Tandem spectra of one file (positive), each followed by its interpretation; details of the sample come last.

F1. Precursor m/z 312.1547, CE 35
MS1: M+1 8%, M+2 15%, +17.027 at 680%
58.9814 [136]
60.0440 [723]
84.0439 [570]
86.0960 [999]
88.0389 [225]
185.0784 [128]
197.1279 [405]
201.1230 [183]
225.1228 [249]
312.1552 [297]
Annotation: The ion is C14H22N3O5+. (p = 1.00). RT 4.8 min.
Assigned peaks: 60.0440: C2H6NO+ | 84.0439: C4H6NO+ | 86.0960: C5H12N+ | 88.0389: C3H6NO2+ | 185.0784: C7H11N3O3+• | 197.1279: C10H17N2O2+ | 201.1230: C9H17N2O3+ | 225.1228: C11H17N2O3+ | 312.1552: precursor

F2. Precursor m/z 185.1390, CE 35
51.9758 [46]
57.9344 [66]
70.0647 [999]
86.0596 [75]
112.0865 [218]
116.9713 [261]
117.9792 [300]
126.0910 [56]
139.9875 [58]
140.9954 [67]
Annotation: The ion is C8H17N4O+. (p = 0.97). RT 5.1 min.
Assigned peaks: 70.0647: C4H8N+ | 86.0596: C4H8NO+ | 112.0865: C5H10N3+ | 126.0910: C7H12NO+

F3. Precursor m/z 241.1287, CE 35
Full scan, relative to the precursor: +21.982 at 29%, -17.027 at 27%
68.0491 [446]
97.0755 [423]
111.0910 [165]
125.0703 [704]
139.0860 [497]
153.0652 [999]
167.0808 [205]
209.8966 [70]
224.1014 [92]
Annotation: Ion C10H17N4O3+, likely [M+H]+ of C10H16N4O3; structure open. Class: Carboxylic acids and derivatives. (p = 0.73). RT 4.9 min.
Assigned peaks: 68.0491: C4H6N+ | 97.0755: C5H9N2+ | 111.0910: C6H11N2+ | 125.0703: C6H9N2O+ | 139.0860: C7H11N2O+ | 153.0652: C7H9N2O2+ | 167.0808: C8H11N2O2+ | 224.1014: C10H14N3O3+

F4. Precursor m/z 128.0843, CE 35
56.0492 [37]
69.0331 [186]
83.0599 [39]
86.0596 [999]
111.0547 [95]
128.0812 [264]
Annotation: Ion C5H10N3O+, likely [M+H]+ of C5H9N3O; structure open. (p = 0.90). RT 4.9 min.
Chance of each structure for C5H11N3O2 [M+H-H2O]+: 4-guanidinobutanoic acid, NC(N)=NCCCC(=O)O 0.11 | none of these 0.89
Assigned peaks: 69.0331: C4H5O+ | 86.0596: C4H8NO+ | 111.0547: C5H7N2O+ | 128.0812: precursor

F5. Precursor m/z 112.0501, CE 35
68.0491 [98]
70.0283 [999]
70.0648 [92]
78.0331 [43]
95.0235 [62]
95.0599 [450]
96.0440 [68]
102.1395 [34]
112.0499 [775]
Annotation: Ion C4H6N3O+, likely [M+H]+ of C4H5N3O; structure open. Class: Diazines. (p = 1.00). RT 5.2 min.
Chance of each structure for C4H5N3O [M+H]+: Isocytosine, Nc1nc(=O)cc[nH]1 0.44 | 4-amino-5H-pyrimidin-2-one, NC1=NC(=O)N=CC1 0.06 | none of these 0.50
Assigned peaks: 70.0283: C3H4NO+ | 95.0235: C4H3N2O+ | 112.0499: precursor

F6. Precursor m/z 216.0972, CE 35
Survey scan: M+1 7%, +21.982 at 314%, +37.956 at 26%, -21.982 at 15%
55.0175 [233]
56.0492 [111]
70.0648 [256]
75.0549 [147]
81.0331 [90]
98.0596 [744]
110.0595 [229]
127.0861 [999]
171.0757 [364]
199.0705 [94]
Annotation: Ion C8H14N3O4+, likely [M+H]+ of C8H13N3O4; structure open. (p = 0.86). RT 4.7 min.
Assigned peaks: 55.0175: C3H3O+ | 56.0492: C3H6N+ | 70.0648: C4H8N+ | 75.0549: C2H7N2O+ | 81.0331: C5H5O+ | 98.0596: C5H8NO+ | 110.0595: C6H8NO+ | 127.0861: C6H11N2O+ | 171.0757: C7H11N2O3+ | 199.0705: C8H11N2O4+

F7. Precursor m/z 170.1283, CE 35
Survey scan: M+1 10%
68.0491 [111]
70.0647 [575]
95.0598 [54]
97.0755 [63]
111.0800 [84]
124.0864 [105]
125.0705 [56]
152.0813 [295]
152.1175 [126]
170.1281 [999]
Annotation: The ion is C8H16N3O+. (p = 0.98). RT 4.7 min.
Assigned peaks: 68.0491: C4H6N+ | 70.0647: C4H8N+ | 95.0598: C5H7N2+ | 97.0755: C5H9N2+ | 111.0800: C7H11O+ | 124.0864: C6H10N3+ | 125.0705: C6H9N2O+ | 152.1175: C8H14N3+ | 170.1281: precursor

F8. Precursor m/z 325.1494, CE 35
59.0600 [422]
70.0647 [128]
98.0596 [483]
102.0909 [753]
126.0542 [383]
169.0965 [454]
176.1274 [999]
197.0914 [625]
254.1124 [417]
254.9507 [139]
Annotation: The ion is C14H21N4O5+. (p = 0.93). RT 5.1 min.
Assigned peaks: 59.0600: C2H7N2+ | 70.0647: C4H8N+ | 98.0596: C5H8NO+ | 102.0909: C5H12NO+ | 126.0542: C6H8NO2+ | 169.0965: C8H13N2O2+ | 176.1274: C8H18NO3+ | 197.0914: C9H13N2O3+ | 254.1124: C11H16N3O4+

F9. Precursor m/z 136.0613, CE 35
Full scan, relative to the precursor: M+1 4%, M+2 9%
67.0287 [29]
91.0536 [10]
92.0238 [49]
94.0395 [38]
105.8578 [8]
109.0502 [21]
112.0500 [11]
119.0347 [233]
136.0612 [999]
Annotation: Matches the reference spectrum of Adenine. Formula C5H5N5, ion [M+H]+, structure Nc1ncnc2[nH]cnc12. Belongs to Organoheterocyclic compounds / Imidazopyrimidines. RT 4.8 min.
Assigned peaks: 67.0287: C3H3N2+ | 92.0238: C4H2N3+ | 94.0395: C4H4N3+ | 109.0502: C4H5N4+ | 119.0347: C5H3N4+ | 136.0612: precursor

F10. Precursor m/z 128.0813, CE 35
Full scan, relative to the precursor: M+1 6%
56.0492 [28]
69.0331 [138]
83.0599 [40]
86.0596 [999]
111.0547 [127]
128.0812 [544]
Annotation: The ion is C5H10N3O+. (p = 1.00). RT 4.9 min.
Assigned peaks: 69.0331: C4H5O+ | 83.0599: C4H7N2+ | 86.0596: C4H8NO+ | 111.0547: C5H7N2O+ | 128.0812: precursor

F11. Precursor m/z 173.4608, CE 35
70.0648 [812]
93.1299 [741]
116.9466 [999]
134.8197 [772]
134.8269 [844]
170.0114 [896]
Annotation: Unknown. RT 4.8 min.

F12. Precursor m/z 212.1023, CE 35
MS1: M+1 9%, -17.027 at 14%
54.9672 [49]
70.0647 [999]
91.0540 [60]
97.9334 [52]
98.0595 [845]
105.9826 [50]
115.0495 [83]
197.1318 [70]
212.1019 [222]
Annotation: The ion is C9H14N3O3+. (p = 1.00). RT 4.9 min.
Assigned peaks: 70.0647: C4H8N+ | 91.0540: C7H7+ | 98.0595: C5H8NO+ | 115.0495: C4H7N2O2+ | 212.1019: precursor

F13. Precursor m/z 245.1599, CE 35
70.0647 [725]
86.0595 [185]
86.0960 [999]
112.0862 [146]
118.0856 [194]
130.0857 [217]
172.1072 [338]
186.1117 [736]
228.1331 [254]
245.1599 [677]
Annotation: Ion C10H21N4O3+, likely [M+H]+ of C10H20N4O3; structure open. Class: Carboxylic acids and derivatives. (p = 0.86). RT 4.8 min.
Chance of each structure for C10H20N4O3 [M+H]+: CCC(=O)NC(CCCN=C(N)N)C(=O)OC 0.05 | C4:0 N-Acyl Arginine, CCCC(=O)NC(CCCNC(=N)N)C(=O)O (in silico) 0.05 | none of these 0.90
Assigned peaks: 70.0647: C4H8N+ | 86.0595: C4H8NO+ | 86.0960: C5H12N+ | 112.0862: C5H10N3+ | 118.0856: C5H12NO2+ | 130.0857: C6H12NO2+ | 172.1072: C7H14N3O2+ | 186.1117: C9H16NO3+ | 228.1331: C10H18N3O3+ | 245.1599: precursor

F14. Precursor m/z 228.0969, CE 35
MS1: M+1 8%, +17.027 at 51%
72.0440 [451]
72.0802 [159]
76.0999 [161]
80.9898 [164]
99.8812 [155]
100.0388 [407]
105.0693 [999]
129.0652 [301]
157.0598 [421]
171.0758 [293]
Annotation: Tentative composition C9H14N3O4+. (p = 0.71). RT 4.9 min.
Assigned peaks: 72.0440: C3H6NO+ | 72.0802: C4H10N+ | 100.0388: C4H6NO2+ | 105.0693: C8H9+ | 129.0652: C5H9N2O2+ | 157.0598: C6H9N2O3+ | 171.0758: C7H11N2O3+

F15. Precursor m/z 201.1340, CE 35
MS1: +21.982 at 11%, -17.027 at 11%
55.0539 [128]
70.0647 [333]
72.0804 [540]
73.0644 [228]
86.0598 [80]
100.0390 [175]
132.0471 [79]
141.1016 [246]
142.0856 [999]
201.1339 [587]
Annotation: Ion C8H17N4O2+, likely [M+H]+ of C8H16N4O2; structure open. (p = 0.89). RT 4.7 min.
Chance of each structure for C8H16N4O2 [M+H]+: CC(=O)C(=O)NCCCCNC(=N)N (in silico) 0.19 | N=C(N)NCCCCNC(=O)C=CO (in silico) 0.03 | none of these 0.78
Assigned peaks: 55.0539: C4H7+ | 70.0647: C4H8N+ | 72.0804: C4H10N+ | 73.0644: C4H9O+ | 86.0598: C4H8NO+ | 100.0390: C4H6NO2+ | 141.1016: C7H13N2O+ | 142.0856: C7H12NO2+ | 201.1339: precursor

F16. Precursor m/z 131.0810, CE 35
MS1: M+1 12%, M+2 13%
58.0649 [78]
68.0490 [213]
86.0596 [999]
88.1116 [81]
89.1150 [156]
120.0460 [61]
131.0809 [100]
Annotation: Ion C5H11N2O2+, likely [M+H]+ of C5H10N2O2; structure open. Class: Carboxylic acids and derivatives. (p = 0.98). RT 5.0 min.
Chance of each structure for C5H10N2O2 [M+H]+: 4-hydroxypyrrolidine-2-carboxamide, NC(=O)C1CC(O)CN1 0.28 | N-(3-hydroxypyrrolidin-2-yl)formamide, O=CNC1NCCC1O 0.03 | none of these 0.69
Assigned peaks: 58.0649: C3H8N+ | 68.0490: C4H6N+ | 86.0596: C4H8NO+ | 131.0809: precursor

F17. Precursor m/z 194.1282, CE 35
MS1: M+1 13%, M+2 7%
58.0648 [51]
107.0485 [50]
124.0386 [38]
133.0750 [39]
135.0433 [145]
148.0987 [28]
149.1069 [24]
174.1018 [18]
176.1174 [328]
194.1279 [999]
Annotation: The ion is C10H16N3O+. (p = 0.98). RT 4.8 min.
Assigned peaks: 58.0648: C3H8N+ | 107.0485: C7H7O+ | 133.0750: C8H9N2+ | 149.1069: C9H13N2+ | 176.1174: C10H14N3+ | 194.1279: precursor

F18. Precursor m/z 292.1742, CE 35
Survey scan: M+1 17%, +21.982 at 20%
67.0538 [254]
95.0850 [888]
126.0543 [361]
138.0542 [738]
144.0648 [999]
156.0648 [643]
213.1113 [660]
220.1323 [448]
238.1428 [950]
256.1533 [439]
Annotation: Ion C13H26NO6+, likely [M+H]+ of C13H25NO6; structure open. Class: Organooxygen compounds. (p = 0.82). RT 4.9 min.
Assigned peaks: 67.0538: C5H7+ | 95.0850: C7H11+ | 126.0543: C6H8NO2+ | 138.0542: C7H8NO2+ | 144.0648: C6H10NO3+ | 156.0648: C7H10NO3+ | 213.1113: C11H17O4+ | 220.1323: C13H18NO2+ | 238.1428: C13H20NO3+ | 256.1533: C13H22NO4+

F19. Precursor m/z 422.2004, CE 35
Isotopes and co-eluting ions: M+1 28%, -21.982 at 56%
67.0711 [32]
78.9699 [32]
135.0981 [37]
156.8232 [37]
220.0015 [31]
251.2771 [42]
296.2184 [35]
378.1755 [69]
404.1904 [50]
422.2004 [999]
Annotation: No confident match or formula. RT 4.7 min.

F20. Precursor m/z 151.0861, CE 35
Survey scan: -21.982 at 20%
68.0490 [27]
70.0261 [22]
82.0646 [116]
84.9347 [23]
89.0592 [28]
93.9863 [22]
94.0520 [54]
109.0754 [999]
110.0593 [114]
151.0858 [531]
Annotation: Ion C8H11N2O+, likely [M+H]+ of C8H10N2O; structure open. (p = 0.98). RT 4.6 min.
Assigned peaks: 82.0646: C5H8N+ | 109.0754: C6H9N2+ | 110.0593: C6H8NO+ | 151.0858: precursor

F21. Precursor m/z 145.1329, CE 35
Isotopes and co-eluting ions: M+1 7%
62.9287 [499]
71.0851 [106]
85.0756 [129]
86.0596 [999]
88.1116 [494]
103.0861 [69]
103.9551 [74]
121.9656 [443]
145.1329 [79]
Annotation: Ion C7H17N2O+, likely [M+H]+ of C7H16N2O; structure open. (p = 0.93). RT 4.9 min.
Assigned peaks: 71.0851: C5H11+ | 85.0756: C4H9N2+ | 86.0596: C4H8NO+ | 88.1116: C5H14N+ | 103.0861: C4H11N2O+ | 145.1329: precursor

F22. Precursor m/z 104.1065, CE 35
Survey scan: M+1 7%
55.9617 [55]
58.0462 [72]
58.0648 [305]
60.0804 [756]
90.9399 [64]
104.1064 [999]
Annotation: The ion is C5H14NO+. Class: Organonitrogen compounds. May be an in-source fragment. (p = 1.00). RT 4.9 min.
Assigned peaks: 58.0648: C3H8N+ | 60.0804: C3H10N+ | 104.1064: precursor

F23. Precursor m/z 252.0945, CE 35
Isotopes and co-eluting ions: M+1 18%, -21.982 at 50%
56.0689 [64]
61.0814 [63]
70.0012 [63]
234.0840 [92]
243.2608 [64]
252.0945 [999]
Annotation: No confident match or formula. RT 4.9 min.

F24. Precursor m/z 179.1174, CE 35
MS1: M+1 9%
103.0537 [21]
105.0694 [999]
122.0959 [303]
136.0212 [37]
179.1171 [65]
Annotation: The ion is C10H15N2O+. (p = 1.00). RT 5.1 min.
Assigned peaks: 105.0694: C8H9+ | 122.0959: C8H12N+ | 179.1171: precursor

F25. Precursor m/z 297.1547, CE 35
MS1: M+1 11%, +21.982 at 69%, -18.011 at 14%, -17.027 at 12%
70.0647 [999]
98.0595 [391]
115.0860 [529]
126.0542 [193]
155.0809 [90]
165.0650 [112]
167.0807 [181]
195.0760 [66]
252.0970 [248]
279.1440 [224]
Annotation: Ion C13H21N4O4+, likely [M+H]+ of C13H20N4O4; structure open. (p = 0.96). RT 5.0 min.
Chance of each structure for C13H20N4O4 [M+H]+: NC(=O)C1CCCN1C(=O)CNC(=O)C1CCCN1C=O (in silico) 0.13 | CC(NC(=O)C1CCC(=O)N1)C(=O)N1CCCC1C(N)=O 0.04 | none of these 0.83
Assigned peaks: 70.0647: C4H8N+ | 98.0595: C5H8NO+ | 115.0860: C5H11N2O+ | 126.0542: C6H8NO2+ | 155.0809: C7H11N2O2+ | 165.0650: C8H9N2O2+ | 167.0807: C8H11N2O2+ | 195.0760: C9H11N2O3+ | 252.0970: C11H14N3O4+ | 279.1440: C13H19N4O3+

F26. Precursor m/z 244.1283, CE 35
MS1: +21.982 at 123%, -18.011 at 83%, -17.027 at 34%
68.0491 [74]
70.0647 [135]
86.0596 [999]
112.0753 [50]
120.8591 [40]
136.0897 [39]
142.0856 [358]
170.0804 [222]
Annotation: The ion is C10H18N3O4+. Class: Carboxylic acids and derivatives. (p = 0.99). RT 4.8 min.
Assigned peaks: 68.0491: C4H6N+ | 70.0647: C4H8N+ | 86.0596: C4H8NO+ | 112.0753: C6H10NO+ | 142.0856: C7H12NO2+ | 170.0804: C8H12NO3+

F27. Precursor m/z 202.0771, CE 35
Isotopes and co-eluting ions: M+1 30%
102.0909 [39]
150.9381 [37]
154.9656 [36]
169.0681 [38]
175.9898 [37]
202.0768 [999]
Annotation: Unknown. RT 5.2 min.

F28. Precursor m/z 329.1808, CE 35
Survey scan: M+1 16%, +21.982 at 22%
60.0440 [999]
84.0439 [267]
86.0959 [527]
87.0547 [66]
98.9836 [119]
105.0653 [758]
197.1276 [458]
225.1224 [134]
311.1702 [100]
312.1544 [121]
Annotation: Ion C14H25N4O5+, likely [M+H]+ of C14H24N4O5; structure open. (p = 0.96). RT 4.9 min.
Chance of each structure for C14H24N4O5 [M+H]+: CC(C)CC(NC(=O)C1CCC(=O)N1)C(=O)NC(CO)C(N)=O (in silico) 0.15 | none of these 0.85
Assigned peaks: 60.0440: C2H6NO+ | 84.0439: C4H6NO+ | 86.0959: C5H12N+ | 87.0547: C3H7N2O+ | 105.0653: C3H9N2O2+ | 197.1276: C10H17N2O2+ | 225.1224: C11H17N2O3+ | 311.1702: C14H23N4O4+ | 312.1544: C14H22N3O5+

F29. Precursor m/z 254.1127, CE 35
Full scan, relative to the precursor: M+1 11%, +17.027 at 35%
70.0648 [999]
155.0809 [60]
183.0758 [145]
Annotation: The ion is C11H16N3O4+. Class: Carboxylic acids and derivatives. (p = 0.99). RT 4.7 min.
Assigned peaks: 70.0648: C4H8N+ | 155.0809: C7H11N2O2+ | 183.0758: C8H11N2O3+

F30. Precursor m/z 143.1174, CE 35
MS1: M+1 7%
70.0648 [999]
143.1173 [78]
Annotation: The ion is C7H15N2O+. (p = 1.00). RT 5.0 min.
Assigned peaks: 70.0648: C4H8N+ | 143.1173: precursor

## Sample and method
Species: Homo sapiens
Instrument: Obitrap ID-X Tribrid
Run details: method: HILIC, positive ESI, metabolomics; clinical group: deceased body donor; time: 834 days post-mortem; material: tibial bone; decomposition stage: Skeletonised
Data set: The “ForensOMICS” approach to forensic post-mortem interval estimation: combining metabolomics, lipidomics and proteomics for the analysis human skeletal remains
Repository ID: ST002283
